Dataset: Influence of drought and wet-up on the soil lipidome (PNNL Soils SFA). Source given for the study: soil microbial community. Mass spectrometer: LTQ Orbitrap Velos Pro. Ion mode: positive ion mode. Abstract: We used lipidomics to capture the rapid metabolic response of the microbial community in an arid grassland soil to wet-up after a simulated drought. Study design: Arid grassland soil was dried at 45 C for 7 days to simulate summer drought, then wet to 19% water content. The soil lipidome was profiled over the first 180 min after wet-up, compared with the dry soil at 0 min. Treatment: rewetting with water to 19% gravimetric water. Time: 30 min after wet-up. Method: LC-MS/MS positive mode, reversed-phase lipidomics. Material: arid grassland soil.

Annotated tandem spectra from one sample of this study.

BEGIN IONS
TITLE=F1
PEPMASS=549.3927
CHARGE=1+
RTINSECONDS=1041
549.385 6
531.381 2
493.248 2
481.331 12 C31H45O4+ loss of C5H8
465.335 3
463.321 2
425.268 17 C27H37O4+
413.268 8 C26H37O4+
411.252 5 C26H35O4+
409.273 2
407.258 4
359.221 3
357.205 100 C22H29O4+
345.205 4 C21H29O4+
341.210 25 C22H29O3+
339.194 3
291.159 27 C17H23O4+
289.143 5 C17H21O4+
285.148 9 C18H21O3+
273.148 2
235.205 2
235.096 11 C13H15O4+
219.101 4
135.117 5 C10H15+
123.117 2
121.101 2
109.101 4 C8H13+
97.101 2
95.085 3
END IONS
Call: Best ion formula, uncertain: C36H53O4+.

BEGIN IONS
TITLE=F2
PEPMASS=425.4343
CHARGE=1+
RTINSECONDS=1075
407.423 3
407.366 6
389.414 15 C28H53+ loss of 2 H2O
235.242 3
223.096 4
221.080 8
207.210 5 C15H27+
203.179 3
197.190 5 C13H25O+
193.195 4 C14H25+
191.179 4 C14H23+
183.174 4 C12H23O+
179.179 5 C13H23+
177.164 3
169.158 5 C11H21O+
167.034 4
165.164 7 C12H21+
163.148 3
161.132 3
155.143 7 C10H19O+
151.148 11 C11H19+
149.133 4
141.127 8 C9H17O+
137.132 22 C10H17+
135.117 3
127.111 14 C8H15O+
125.132 9 C9H17+
123.117 49 C9H15+
121.101 3
113.096 16 C7H13O+
111.116 28 C8H15+
109.101 86 C8H13+
107.085 3
99.080 5 C6H11O+
97.101 54 C7H13+
95.085 100 C7H11+
END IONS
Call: Likely formula C28H56O2 ([M+H]+, ion C28H57O2+). Likely class: Fatty Acyls.

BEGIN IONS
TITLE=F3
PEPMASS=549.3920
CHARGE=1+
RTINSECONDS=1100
481.331 12 C31H45O4+ loss of C5H8
465.335 2
425.268 16 C27H37O4+
413.268 8 C26H37O4+
411.253 4 C26H35O4+
407.258 4 C27H35O3+
359.221 3
357.205 100 C22H29O4+
345.206 4 C21H29O4+
341.211 23 C22H29O3+
339.195 3
291.158 26 C17H23O4+
289.143 5 C17H21O4+
285.148 10 C18H21O3+
273.148 2
235.096 10 C13H15O4+
219.102 3
135.117 4
109.101 2
95.085 2
END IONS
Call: Best ion formula, uncertain: C36H53O4+.

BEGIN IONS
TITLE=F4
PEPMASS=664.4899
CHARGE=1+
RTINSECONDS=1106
646.616 24
628.607 5
608.395 4
552.332 5
523.472 100 C33H63O4+
509.512 7
496.268 5
318.299 5 C18H40NO3+
300.289 14 C18H38NO2+
299.257 4
282.279 14 C18H36NO+
268.263 4
265.253 4
264.268 9 C18H34N+
151.148 2
137.132 4 C10H17+
137.046 12
125.132 2
123.117 6 C9H15+
111.117 4 C8H15+
109.101 7 C8H13+
97.101 4 C7H13+
95.085 8 C7H11+
END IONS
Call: phosphatidylethanolamine; PE 30:0; C35H70NO8P; [M+H]+.

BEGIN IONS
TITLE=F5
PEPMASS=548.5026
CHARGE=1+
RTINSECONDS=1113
548.507 9 C35H66NO3+ (precursor)
530.494 5 C35H64NO2+ loss of H2O
368.315 4
350.305 3
338.305 4
294.279 19 C19H36NO+
277.252 5 C19H33O+
276.268 100 C19H34N+
272.258 22 C16H34NO2+
264.268 3
259.242 25 C19H31+
254.248 2
247.241 4
219.210 3
161.132 3
149.132 2
147.117 6 C11H15+
135.117 5 C10H15+
133.101 6 C10H13+
123.117 2
121.101 4 C9H13+
119.085 3
111.116 3
109.101 3
108.080 2
107.085 3
105.069 3
97.101 4 C7H13+
96.080 5 C6H10N+
95.085 4 C7H11+
93.069 2
END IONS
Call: Composition C35H66NO3+; not identified further.

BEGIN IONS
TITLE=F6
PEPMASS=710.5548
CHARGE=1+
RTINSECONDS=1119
532.508 5 C35H66NO2+
530.492 5 C35H64NO2+
368.315 4 C22H42NO3+
350.304 2 C22H40NO2+
338.305 4 C21H40NO2+
294.278 9 C19H36NO+
276.268 100 C19H34N+
272.258 11 C16H34NO2+
259.241 11 C19H31+
247.242 3 C18H31+
147.117 3 C11H15+
135.117 3 C10H15+
133.101 3 C10H13+
121.101 2 C9H13+
96.080 3
END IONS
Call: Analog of HexCer 34:3;O2; mass difference +14.0157, +CH2. That gives C41H75NO8 ([M+H]+). Likely change: one more CH2 (methylated form or homolog). Treat the relationship as a lead only.

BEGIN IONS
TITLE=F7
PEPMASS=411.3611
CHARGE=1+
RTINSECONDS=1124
411.361 100 C29H47O+ (precursor)
393.351 9 C29H45+ loss of H2O
313.252 19 C22H33O+ loss of C7H14
299.236 11 C21H31O+
295.241 8 C22H31+
281.226 4 C21H29+
271.205 6 C19H27O+
255.210 5 C19H27+
253.195 4 C19H25+
229.159 3 C16H21O+
217.158 3 C15H21O+
203.143 3
201.163 3 C15H21+
177.127 6 C12H17O+
175.148 3 C13H19+
173.132 3
163.148 4 C12H19+
163.111 3 C11H15O+
161.132 4 C12H17+
159.116 3 C12H15+
149.132 5 C11H17+
147.117 4 C11H15+
145.101 3 C11H13+
137.132 4 C10H17+
135.117 6 C10H15+
133.101 4 C10H13+
123.116 6 C9H15+
123.080 9 C8H11O+
121.101 5 C9H13+
121.064 3
111.116 4 C8H15+
109.101 8 C8H13+
109.064 72 C7H9O+
97.101 6 C7H13+
97.064 68 C6H9O+
95.085 6 C7H11+
END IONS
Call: Likely formula C29H46O ([M+H]+, ion C29H47O+).
Possible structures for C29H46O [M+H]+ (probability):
- Stigmasta-4,22-dien-3-one, CCC(C=CC(C)C1CCC2C3CCC4=CC(=O)CCC4(C)C3CCC12C)C(C)C 21%
- C=C(CCC(C)C1CCC2C3CCC4=CC(=O)CCC4(C)C3CCC12C)C(C)CC 3%
- other 76%

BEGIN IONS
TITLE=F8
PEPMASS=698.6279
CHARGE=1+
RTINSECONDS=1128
680.618 100 C42H82NO5+ loss of H2O
662.609 60 C42H80NO4+ loss of 2 H2O
644.598 9 C42H78NO3+ loss of 3 H2O
626.589 4
536.505 2
487.379 2
475.383 4
474.374 4
473.365 7
472.361 4
461.367 7
460.362 4 C25H50NO6+
440.372 3
422.362 14
404.353 4
398.361 4 C24H48NO3+
394.368 3
363.325 3
353.341 98 C23H45O2+
335.331 5 C23H43O+
318.300 6 C18H40NO3+
317.321 3
300.289 50 C18H38NO2+
282.279 81 C18H36NO+
270.280 3
265.252 24 C18H33O+
264.268 42 C18H34N+
252.268 16 C17H34N+
236.149 3
149.132 3
135.117 3
123.117 3
121.101 3
109.101 5 C8H13+
97.101 3
95.085 5 C7H11+
END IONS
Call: Likely formula C42H83NO6 ([M+H]+, ion C42H84NO6+).

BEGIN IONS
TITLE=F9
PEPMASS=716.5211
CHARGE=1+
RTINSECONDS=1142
575.502 100 C37H67O4+
325.273 4 C20H37O3+
294.278 4
251.236 11 C17H31O+
233.226 3
184.073 20 C5H15NO4P+
135.117 3
121.101 3
111.116 3
109.101 3
97.101 3
95.085 5 C7H11+
END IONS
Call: Composition C39H75NO8P+; not identified further.

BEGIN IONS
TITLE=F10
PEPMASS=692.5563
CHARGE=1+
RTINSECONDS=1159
692.565 21 C38H79NO7P+ (precursor)
352.284 5 C21H38NO3+
184.073 100 C5H15NO4P+
152.056 2
END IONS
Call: [M+H]+ of PC O-30:0, C38H78NO7P (rule-based lipid annotation).

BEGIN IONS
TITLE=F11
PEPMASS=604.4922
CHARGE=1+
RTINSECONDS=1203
586.482 47 C37H64NO4+ loss of H2O
568.471 37 C37H62NO3+ loss of 2 H2O
550.460 25 C37H60NO2+ loss of 3 H2O
475.429 29 C35H55+
283.242 26 C21H31+
276.195 14 C17H26NO2+
269.226 23 C20H29+
243.210 19 C18H27+
231.210 38 C17H27+
217.195 21 C16H25+
205.195 25 C15H25+
203.179 17 C15H23+
201.163 62 C15H21+
193.195 13 C14H25+
191.179 96 C14H23+
189.163 30 C14H21+
187.148 19 C14H19+
182.117 18 C10H16NO2+
177.163 39 C13H21+
175.148 32 C13H19+
173.132 17 C13H17+
163.148 100 C12H19+
161.132 20 C12H17+
159.116 19 C12H15+
158.081 17 C7H12NO3+
149.132 65 C11H17+
147.117 16 C11H15+
137.132 47 C10H17+
135.117 38 C10H15+
130.050 17 C5H8NO3+
123.117 44 C9H15+
121.101 30 C9H13+
118.050 73 C4H8NO3+
109.101 48 C8H13+
107.085 29 C8H11+
95.085 58 C7H11+
END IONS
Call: Likely formula C37H65NO5 ([M+H]+, ion C37H66NO5+). Likely class: Prenol lipids.

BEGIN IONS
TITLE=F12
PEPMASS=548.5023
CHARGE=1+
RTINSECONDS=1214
530.493 13 C35H64NO2+ loss of H2O
512.482 25 C35H62NO+ loss of 2 H2O
500.482 33 C34H62NO+ loss of CH4O2
484.487 28 C34H62N+ loss of CH2O2 + H2O
457.476 3
296.294 14 C19H38NO+
282.279 24 C18H36NO+
278.284 57 C19H36N+
266.284 6 C18H36N+
266.247 12 C17H32NO+
264.268 100 C18H34N+
252.268 12 C17H34N+
252.232 7 C16H30NO+
249.221 3
135.117 4
123.117 2
121.101 4 C9H13+
109.101 4 C8H13+
107.085 2
97.101 2
95.085 5 C7H11+
END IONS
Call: Cer 35:3;O2, C35H65NO3, [M+H]+; ceramide by its class-specific fragments.

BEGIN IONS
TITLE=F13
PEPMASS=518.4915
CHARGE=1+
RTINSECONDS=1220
518.492 2 C34H64NO2+ (precursor)
500.482 3
280.263 20 C18H34NO+
264.268 12 C18H34N+
262.252 100 C18H32N+
256.263 4
250.253 8 C17H32N+
94.065 3
END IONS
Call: Likely formula C34H65NO3 ([M+H-H2O]+, ion C34H64NO2+).

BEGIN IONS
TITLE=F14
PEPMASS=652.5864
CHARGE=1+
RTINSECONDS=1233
652.589 3 C40H78NO5+ (precursor)
634.575 100 C40H76NO4+ loss of H2O
616.565 15 C40H74NO3+ loss of 2 H2O
598.555 10 C40H72NO2+ loss of 3 H2O
440.373 7 C26H50NO4+
356.351 14 C22H46NO2+
338.342 3
314.268 8 C18H36NO3+
296.258 24 C18H34NO2+
279.231 6 C18H31O2+
278.247 52 C18H32NO+
261.221 38 C18H29O+
260.237 33 C18H30N+
243.210 12 C18H27+
233.226 2
231.210 2
219.210 2
217.194 3
159.116 2
145.101 3
135.116 4 C10H15+
131.085 4
123.116 3
121.101 5 C9H13+
119.085 3
117.070 2
115.086 2
109.101 4
107.085 2
105.069 2
97.101 3
95.085 5 C7H11+
END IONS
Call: Likely formula C40H77NO5 ([M+H]+, ion C40H78NO5+).

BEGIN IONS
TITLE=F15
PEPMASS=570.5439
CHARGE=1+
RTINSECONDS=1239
552.534 100 C35H70NO3+ loss of H2O
534.524 27 C35H68NO2+ loss of 2 H2O
326.304 3
302.305 4 C18H40NO2+
298.310 6 C19H40NO+
286.273 5 C17H36NO2+
284.294 29 C18H38NO+
280.299 3
268.263 5 C17H34NO+
266.284 16 C18H36N+
95.085 2
END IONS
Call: Likely formula C35H71NO4 ([M+H]+, ion C35H72NO4+).

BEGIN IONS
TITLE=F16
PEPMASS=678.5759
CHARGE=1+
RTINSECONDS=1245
678.579 100 C38H81NO6P+ (precursor)
660.590 2
450.335 1
294.242 1
276.232 1 C18H30NO+
269.284 1
184.073 18 C5H15NO4P+
150.077 2
125.000 1
115.086 2
104.107 14 C5H14NO+
97.101 1
END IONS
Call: Likely formula C38H80NO6P ([M+H]+, ion C38H81NO6P+).

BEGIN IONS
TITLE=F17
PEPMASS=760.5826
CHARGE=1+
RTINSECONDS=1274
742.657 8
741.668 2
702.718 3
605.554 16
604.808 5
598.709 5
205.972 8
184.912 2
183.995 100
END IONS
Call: Composition C42H83NO8P+; not identified further.

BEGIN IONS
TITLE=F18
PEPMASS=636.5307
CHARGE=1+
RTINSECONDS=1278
636.537 29 C35H75NO6P+ (precursor)
618.579 28
593.490 4
538.555 4
524.300 7
383.256 13 C18H40O6P+
365.245 12 C18H38O5P+
340.358 6 C22H46NO+
323.330 10 C22H43O+
320.225 6
314.268 5 C18H36NO3+
296.259 8
285.278 30 C18H37O2+
280.263 4
278.248 8 C18H32NO+
269.283 100 C18H37O+
267.269 7 C18H35O+
260.237 9 C18H30N+
241.252 9 C16H33O+
211.240 4
180.042 20 C5H11NO4P+
173.020 14 C3H10O6P+
155.179 4
155.010 36 C3H8O5P+
142.026 16 C2H9NO4P+
139.148 4
127.148 5 C9H19+
125.132 18 C9H17+
124.015 7 C2H7NO3P+
113.132 5 C8H17+
111.116 45 C8H15+
109.100 4 C8H13+
99.116 8 C7H15+
98.984 17 H4O4P+
97.101 63 C7H13+
95.085 6 C7H11+
END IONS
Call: Lipid PE O-30:0 (C35H74NO6P, [M+H]+); chains and positions are not fixed.
